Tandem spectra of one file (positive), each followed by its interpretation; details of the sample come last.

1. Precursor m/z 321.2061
123.0806 100
121.1013 26
165.0912 24 C10H13O2+
263.1646 13 C16H23O3+
125.0599 12 C7H9O2+
163.1120 11 C11H15O+
321.2050 9 C19H29O4+ (precursor)
187.1120 8 C13H15O+
185.1327 8 C14H17+
119.0857 6 C9H11+
95.0856 6 C7H11+
147.0806 5 C10H11O+
183.1020 5 C10H15O3+
199.1484 4 C15H19+
ID: Ion formula C19H29O4+; adduct and structure open. Elutes at 8.4 min.

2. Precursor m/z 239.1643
123.0805 100
121.1013 24
101.0598 12 C5H9O2+
163.1119 10 C11H15O+
181.1225 6 C11H17O2+
139.1119 5 C9H15O+
203.1434 3
145.1012 3
185.1327 3
161.1326 3
221.1539 2
97.0649 2
239.1629 1 C14H23O3+ (precursor)
93.0699 1
ID: Ion formula C14H23O3+; adduct and structure open. Elutes at 8.4 min.

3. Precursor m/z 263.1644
263.1645 100 C16H23O3+ (precursor)
123.0805 42
203.1433 10 C14H19O+
147.0806 10 C10H11O+
119.0857 10 C9H11+
161.0963 9 C11H13O+
121.1013 9
245.1538 9 C16H21O2+
207.1019 9 C12H15O3+
189.0912 8 C12H13O2+
133.1013 8
159.1171 6 C12H15+
187.1117 6 C13H15O+
125.0598 5 C7H9O2+
ID: Ion formula C16H23O3+; adduct and structure open. Elutes at 8.4 min.

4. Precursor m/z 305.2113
161.1326 100 C12H17+
101.0598 80 C5H9O2+
129.0547 61 C6H9O3+
273.1853 58 C18H25O2+
305.2111 42 C19H29O3+ (precursor)
119.0857 40 C9H11+
105.0700 37 C8H9+
237.1640 37 C18H21+
255.1745 36 C18H23O+
131.0856 34 C10H11+
145.1014 33 C11H13+
227.1795 31 C17H23+
91.0543 30 C7H7+
213.1640 28 C16H21+
ID: Ion formula C19H29O3+; adduct and structure open. Elutes at 8.4 min.

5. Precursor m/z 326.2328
123.0806 100
121.1013 86
268.1628 83
169.0863 82 C9H13O3+
93.0700 73 C7H9+
170.0895 73
291.1599 69
109.0649 67 C7H9O+
124.0839 57
161.1328 56 C12H17+
273.1848 53 C18H25O2+
171.1170 51 C13H15+
119.0856 50 C9H11+
105.0700 49 C8H9+
ID: C18H32NO4+; most likely C18H28O4 as [M+NH4]+. No structure assigned. Elutes at 8.5 min.

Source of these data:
Organism: Pseudo-nitzschia cuspidata
Instrument: Q Exactive
This injection: treatment: jasmonic acid; method: Q Exactive
Study: 220420 PcuspJA EnvMetabOrbi
MassIVE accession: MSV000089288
